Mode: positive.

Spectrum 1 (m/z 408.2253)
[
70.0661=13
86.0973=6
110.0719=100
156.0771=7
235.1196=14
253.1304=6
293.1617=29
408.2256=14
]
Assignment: Likely formula C19H29N5O5 ([M+H]+, ion C19H30N5O5+). Estimated probability 1.00. Eluted at 359 s.
Possible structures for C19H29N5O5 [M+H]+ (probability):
9% CCC(C)C(NC(C)=O)C(=O)NC(Cc1cnc[nH]1)C(=O)N1CCCC1C(=O)O (in silico)
6% CC(=O)NC(CC(C)C)C(=O)NC(Cc1cnc[nH]1)C(=O)N1CCCC1C(=O)O (in silico)
85% something else
Fragment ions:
70.0661 = C4H8N+
86.0973 = C5H12N+
110.0719 = C5H8N3+
156.0771 = C6H10N3O2+
235.1196 = C11H15N4O2+
253.1304 = C11H17N4O3+
293.1617 = C14H21N4O3+
408.2256 = C19H30N5O5+ (precursor)

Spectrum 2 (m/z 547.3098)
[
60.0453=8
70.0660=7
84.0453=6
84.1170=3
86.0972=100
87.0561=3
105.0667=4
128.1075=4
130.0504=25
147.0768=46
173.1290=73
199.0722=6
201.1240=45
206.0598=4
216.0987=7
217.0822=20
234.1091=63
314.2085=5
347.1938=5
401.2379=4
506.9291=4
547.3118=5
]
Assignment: Likely formula C23H42N6O9 ([M+H]+, ion C23H43N6O9+). Estimated probability 0.98. Eluted at 357 s.
Fragment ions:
60.0453 = C2H6NO+
70.0660 = C4H8N+
84.0453 = C4H6NO+
86.0972 = C5H12N+
105.0667 = C3H9N2O2+
130.0504 = C5H8NO3+
147.0768 = C5H11N2O3+
173.1290 = C8H17N2O2+
199.0722 = C8H11N2O4+
201.1240 = C9H17N2O3+
216.0987 = C8H14N3O4+
217.0822 = C8H13N2O5+
234.1091 = C8H16N3O5+
314.2085 = C15H28N3O4+
347.1938 = C14H27N4O6+
547.3118 = C23H43N6O9+ (precursor)

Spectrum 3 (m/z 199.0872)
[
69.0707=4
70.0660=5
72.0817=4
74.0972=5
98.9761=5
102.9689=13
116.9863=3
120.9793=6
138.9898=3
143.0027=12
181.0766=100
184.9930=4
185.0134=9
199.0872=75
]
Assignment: Likely formula C12H10N2O ([M+H]+, ion C12H11N2O+). Estimated probability 0.97. Eluted at 348 s.
Fragment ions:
181.0766 = C12H9N2+ (H2O lost)
199.0872 = C12H11N2O+ (precursor)

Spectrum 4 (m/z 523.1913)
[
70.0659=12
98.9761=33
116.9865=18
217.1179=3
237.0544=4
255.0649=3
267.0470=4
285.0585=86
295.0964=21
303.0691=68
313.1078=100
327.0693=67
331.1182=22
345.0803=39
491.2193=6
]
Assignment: Unassigned. Eluted at 334 s.

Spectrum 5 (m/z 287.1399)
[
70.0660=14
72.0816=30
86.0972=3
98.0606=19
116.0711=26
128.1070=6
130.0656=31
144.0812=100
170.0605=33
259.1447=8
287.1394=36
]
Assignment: Composition C16H19N2O3+; not identified further. Estimated probability 0.99. Eluted at 341 s.
Fragment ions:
70.0660 = C4H8N+
72.0816 = C4H10N+
98.0606 = C5H8NO+
116.0711 = C5H10NO2+
128.1070 = C7H14NO+
130.0656 = C9H8N+
144.0812 = C10H10N+
170.0605 = C11H8NO+
259.1447 = C15H19N2O2+ (CO lost)
287.1394 = C16H19N2O3+ (precursor)

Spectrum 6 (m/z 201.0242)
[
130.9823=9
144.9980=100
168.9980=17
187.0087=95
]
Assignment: Unknown. Eluted at 347 s.

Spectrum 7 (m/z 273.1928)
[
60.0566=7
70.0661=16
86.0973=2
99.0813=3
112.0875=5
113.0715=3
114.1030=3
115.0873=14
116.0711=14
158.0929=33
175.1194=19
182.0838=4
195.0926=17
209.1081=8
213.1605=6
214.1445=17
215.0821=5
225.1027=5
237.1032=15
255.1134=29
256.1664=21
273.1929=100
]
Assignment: Likely formula C12H24N4O3 ([M+H]+, ion C12H25N4O3+). Estimated probability 0.98. Eluted at 355 s.
Fragment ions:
70.0661 = C4H8N+
86.0973 = C5H12N+
99.0813 = C6H11O+
112.0875 = C5H10N3+
113.0715 = C5H9N2O+
114.1030 = C5H12N3+
115.0873 = C5H11N2O+
116.0711 = C5H10NO2+
158.0929 = C6H12N3O2+
175.1194 = C6H15N4O2+ (C6H10O lost)
213.1605 = C11H21N2O2+ (CH4N2O lost)
214.1445 = C11H20NO3+ (CH5N3 lost)
256.1664 = C12H22N3O3+ (NH3 lost)
273.1929 = C12H25N4O3+ (precursor)

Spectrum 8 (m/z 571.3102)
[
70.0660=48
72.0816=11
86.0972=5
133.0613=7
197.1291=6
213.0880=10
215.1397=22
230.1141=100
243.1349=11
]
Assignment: Unknown. Eluted at 355 s.

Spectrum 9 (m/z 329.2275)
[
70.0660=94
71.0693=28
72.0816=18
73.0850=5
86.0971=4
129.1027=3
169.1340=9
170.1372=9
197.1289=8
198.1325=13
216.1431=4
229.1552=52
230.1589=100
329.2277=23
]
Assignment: Not annotated. Eluted at 348 s.

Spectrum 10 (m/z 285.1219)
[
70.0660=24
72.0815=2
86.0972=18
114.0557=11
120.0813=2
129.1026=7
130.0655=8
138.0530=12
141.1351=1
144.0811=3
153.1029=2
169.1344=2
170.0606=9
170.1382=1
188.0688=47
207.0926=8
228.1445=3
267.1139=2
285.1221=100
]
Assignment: Likely formula C14H18N2O3 ([M+Na]+, ion C14H18N2NaO3+). Estimated probability 0.93. Eluted at 349 s.
Possible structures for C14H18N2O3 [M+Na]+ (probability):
10% Prolylyphenylalanine, O=C(O)C(Cc1ccccc1)NC(=O)C1CCCN1
90% something else
Fragment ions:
70.0660 = C4H8N+
86.0972 = C5H12N+
114.0557 = C5H8NO2+
120.0813 = C8H10N+
129.1026 = C6H13N2O+
130.0655 = C9H8N+
138.0530 = C5H9NNaO2+
144.0811 = C10H10N+
153.1029 = C8H13N2O+
170.0606 = C11H8NO+
188.0688 = C9H11NNaO2+ (C5H7NO lost)
207.0926 = C14H11N2+ (H7NaO3 lost)
285.1221 = C14H18N2NaO3+ (precursor)

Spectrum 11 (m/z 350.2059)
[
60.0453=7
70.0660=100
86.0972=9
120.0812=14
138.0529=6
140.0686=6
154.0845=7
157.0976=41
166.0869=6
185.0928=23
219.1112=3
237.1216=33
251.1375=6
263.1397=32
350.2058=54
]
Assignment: Likely formula C16H29N3O4 ([M+Na]+, ion C16H29N3NaO4+). Estimated probability 0.95. Eluted at 354 s.
Possible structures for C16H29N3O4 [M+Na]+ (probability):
8% Ile-Pro-Val, CCC(C)C(N)C(=O)N1CCCC1C(=O)NC(C(=O)O)C(C)C
4% Diprotin B, CC(C)CC(NC(=O)C1CCCN1C(=O)C(N)C(C)C)C(=O)O
4% CCC(C)C(NC(=O)C1CCCN1C(=O)C(N)C(C)C)C(=O)O
84% something else
Fragment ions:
60.0453 = C2H6NO+
70.0660 = C4H8N+
86.0972 = C5H12N+
120.0812 = C8H10N+
138.0529 = C5H9NNaO2+
140.0686 = C5H11NNaO2+
154.0845 = C6H13NNaO2+
157.0976 = C7H13N2O2+
166.0869 = C9H12NO2+
185.0928 = C8H13N2O3+
237.1216 = C10H18N2NaO3+
251.1375 = C11H20N2NaO3+ (C5H9NO lost)
263.1397 = C14H19N2O3+ (C2H10NNaO lost)
350.2058 = C16H29N3NaO4+ (precursor)

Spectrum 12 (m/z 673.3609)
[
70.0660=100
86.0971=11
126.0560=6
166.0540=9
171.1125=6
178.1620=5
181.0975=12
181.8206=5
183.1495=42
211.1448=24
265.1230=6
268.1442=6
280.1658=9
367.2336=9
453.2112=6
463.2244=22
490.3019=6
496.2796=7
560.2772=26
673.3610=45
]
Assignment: Unassigned. Eluted at 354 s.

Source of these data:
Sample origin: Bacillus amyloliquefaciens
Instrument: Q Exactive
Preparation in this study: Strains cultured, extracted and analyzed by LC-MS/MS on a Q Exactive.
Sample metadata: strain: GZYCT-4
Project: Tiny Earth JGI strains Batch 1
